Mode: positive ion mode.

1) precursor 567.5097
strong (>30%): 84.081 [C5H10N+] 129.103 [C6H13N2O+] 147.113 [C6H15N2O2+] 268.265 282.281 [C18H36NO+] 294.279 [C19H36NO+] 310.311 [C20H40NO+] 357.311 [C20H41N2O3+] 565.279
medium (5-30%): 119.085 [C9H11+] 123.042 130.086 [C6H12NO2+] 131.085 [C10H11+] 133.102 [C10H13+] 145.103 157.103 171.116 [C13H15+] 237.113 283.280 299.306 [C18H39N2O+] 308.295 [C20H38NO+] 311.313 327.338 [C20H43N2O+] 343.298 358.315 371.325 523.270 539.264
Assignment: Likely formula C34H66N2O4 ([M+H]+, ion C34H67N2O4+). Class: Carboxylic acids and derivatives. tR 9.3 min.
Chance of each structure for C34H66N2O4 [M+H]+: 0.48 2,6-bis(tetradecanoylamino)hexanoic acid, CCCCCCCCCCCCCC(=O)NCCCCC(NC(=O)CCCCCCCCCCCCC)C(=O)O | 0.08 6-amino-2-[di(tetradecanoyl)amino]hexanoic acid, CCCCCCCCCCCCCC(=O)N(C(=O)CCCCCCCCCCCCC)C(CCCCN)C(=O)O | 0.04 6-(dodecanoylamino)-2-(hexadecanoylamino)hexanoic acid, CCCCCCCCCCCCCCCC(=O)NC(CCCCNC(=O)CCCCCCCCCCC)C(=O)O | 0.03 CCCCCCCCCCCCCC(=O)N(CCCCC(N)C(=O)O)C(=O)CCCCCCCCCCCCC (in silico) | 0.37 none of these

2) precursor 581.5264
strong (>30%): 84.081 [C5H10N+] 129.102 [C6H13N2O+] 308.295 [C20H38NO+] 357.310 [C20H41N2O3+] 371.328 [C21H43N2O3+] 579.494
medium (5-30%): 123.042 130.087 [C6H12NO2+] 147.113 [C6H15N2O2+] 195.100 223.094 235.129 294.279 [C19H36NO+] 295.282 309.298 323.148 323.256 358.315 372.329 563.515 [C35H67N2O3+] 579.298 579.341 581.524 [precursor]
weak (<5%): 209.079 237.108 279.121 311.149 579.568
Assignment: Likely formula C35H68N2O4 ([M+H]+, ion C35H69N2O4+). Class: Carboxylic acids and derivatives. tR 9.5 min.
Chance of each structure for C35H68N2O4 [M+H]+: 0.08 CCCCCCCCCCCCCCC(=O)NCCCCC(NC(=O)CCCCCCCCCCCCC)C(=O)O (in silico) | 0.07 CCCCCCCCCCCCCCC(=O)NC(CCCCNC(=O)CCCCCCCCCCCCC)C(=O)O (in silico) | 0.85 none of these

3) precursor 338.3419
strong (>30%): 69.070 [C5H9+] 81.070 [C6H9+] 83.086 [C6H11+] 93.070 [C7H9+] 95.086 [C7H11+] 97.065 [C6H9O+] 97.101 [C7H13+] 100.076 [C5H10NO+] 107.086 [C8H11+] 109.101 [C8H13+] 111.080 [C7H11O+] 111.117 [C8H15+] 114.091 [C6H12NO+] 121.101 [C9H13+] 125.096 [C8H13O+] 128.107 [C7H14NO+] 135.116 [C10H15+] 139.112 [C9H15O+] 149.133 [C11H17+] 153.127 [C10H17O+] 163.148 [C12H19+] 256.263 [C16H34NO+] 303.303 321.314 [C22H41O+] 338.341 [precursor]
medium (5-30%): 86.060 [C4H8NO+] 123.117 [C9H15+] 296.331 [C20H42N+]
Assignment: Ion formula C22H44NO+; adduct and structure open. Class: Fatty Acyls. tR 9.1 min.

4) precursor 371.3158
strong (>30%): 101.060 [C5H9O2+] 111.044 [C6H7O2+] 129.055 [C6H9O3+]
medium (5-30%): 83.049 [C5H7O+] 112.048 130.058 147.066 [C6H11O4+]
weak (<5%): 102.063 179.065 209.079
Assignment: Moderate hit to Di(2-ethylhexyl) adipate, C(CC)CC(CC)COC(=O)CCCCC(=O)OCC(CC)CCCC; C22H42O4 as [M+H]+. The formula is firmer than the structure. Compound class: Lipids and lipid-like molecules / Fatty Acyls. tR 9.1 min.

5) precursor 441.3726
strong (>30%): 441.374 [precursor]
medium (5-30%): 109.102 [C8H13+] 121.102 [C9H13+] 133.101 [C10H13+] 135.117 [C10H15+] 149.096 [C10H13O+] 189.164 [C14H21+] 233.190 [C16H25O+] 235.169 [C15H23O2+] 287.237 [C20H31O+] 439.359
weak (<5%): 95.086 [C7H11+] 107.086 [C8H11+] 123.042 123.116 [C9H15+] 147.116 [C11H15+] 149.134 [C11H17+] 161.132 [C12H17+] 163.150 175.149 [C13H19+] 177.164 [C13H21+] 191.180 [C14H23+] 203.178 215.181 [C16H23+] 247.206 [C17H27O+] 288.242 423.363 [C30H47O+] 439.405
Assignment: Formula C30H48O2, ion [M+H]+. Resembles 11-oxo-alpha-amyrin (CC1CCC2(C)CCC3(C)C(=CC(=O)C4C5(C)CCC(O)C(C)(C)C5CCC43C)C2C1C) but not peak for peak; possibly an isomer. tR 8.7 min.

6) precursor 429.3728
strong (>30%): 411.363 [C29H47O+] 429.373 [precursor]
medium (5-30%): 95.086 [C7H11+] 107.084 109.100 119.086 [C9H11+] 121.101 [C9H13+] 123.117 [C9H15+] 133.098 137.059 [C8H9O2+] 137.134 145.101 [C11H13+] 147.116 [C11H15+] 149.132 [C11H17+] 157.103 159.117 [C12H15+] 161.096 [C11H13O+] 161.133 [C12H17+] 163.150 175.114 175.147 177.163 [C13H21+] 189.165 [C14H21+] 191.177 209.076 237.109 295.146 393.353 [C29H45+]
Assignment: Ion formula C29H49O2+; adduct and structure open. tR 9.3 min.

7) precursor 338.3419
strong (>30%): 69.070 [C5H9+] 81.070 [C6H9+] 83.086 [C6H11+] 93.070 [C7H9+] 95.085 [C7H11+] 97.065 [C6H9O+] 97.101 [C7H13+] 100.076 [C5H10NO+] 107.086 [C8H11+] 109.101 [C8H13+] 111.081 [C7H11O+] 111.117 [C8H15+] 114.091 [C6H12NO+] 121.101 [C9H13+] 125.096 [C8H13O+] 128.106 [C7H14NO+] 135.117 [C10H15+] 149.132 [C11H17+] 163.148 [C12H19+] 303.303 [C22H39+] 321.315 [C22H41O+] 338.342 [precursor]
medium (5-30%): 79.054 [C6H7+] 86.060 [C4H8NO+] 139.112 [C9H15O+] 142.124 153.127 [C10H17O+] 296.331 [C20H42N+]
Assignment: Ion formula C22H44NO+; adduct and structure open. Class: Fatty Acyls. tR 9.1 min.

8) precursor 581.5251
strong (>30%): 84.081 [C5H10N+] 129.102 [C6H13N2O+] 308.294 [C20H38NO+] 357.311 [C20H41N2O3+] 371.327 [C21H43N2O3+]
medium (5-30%): 130.086 [C6H12NO2+] 147.113 [C6H15N2O2+] 280.263 [C18H34NO+] 294.279 [C19H36NO+] 295.283 309.298 343.294 358.315 372.331 385.342 [C22H45N2O3+] 579.494 581.522 [precursor]
weak (<5%): 85.085 323.258 [C20H35O3+]
Assignment: Likely formula C35H68N2O4 ([M+H]+, ion C35H69N2O4+). tR 9.6 min.
Chance of each structure for C35H68N2O4 [M+H]+: 0.08 CCCCCCCCCCCCCCC(=O)NCCCCC(NC(=O)CCCCCCCCCCCCC)C(=O)O (in silico) | 0.07 CCCCCCCCCCCCCCC(=O)NC(CCCCNC(=O)CCCCCCCCCCCCC)C(=O)O (in silico) | 0.85 none of these

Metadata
Sample origin: Ceratotherium simum simum
Mass spectrometer: maXis
Preparation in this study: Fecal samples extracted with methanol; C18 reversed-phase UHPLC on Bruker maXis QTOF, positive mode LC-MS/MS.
Sample: extract: methanol; material: feces; method: C18 UHPLC, Bruker maXis QTOF, positive mode
Dataset: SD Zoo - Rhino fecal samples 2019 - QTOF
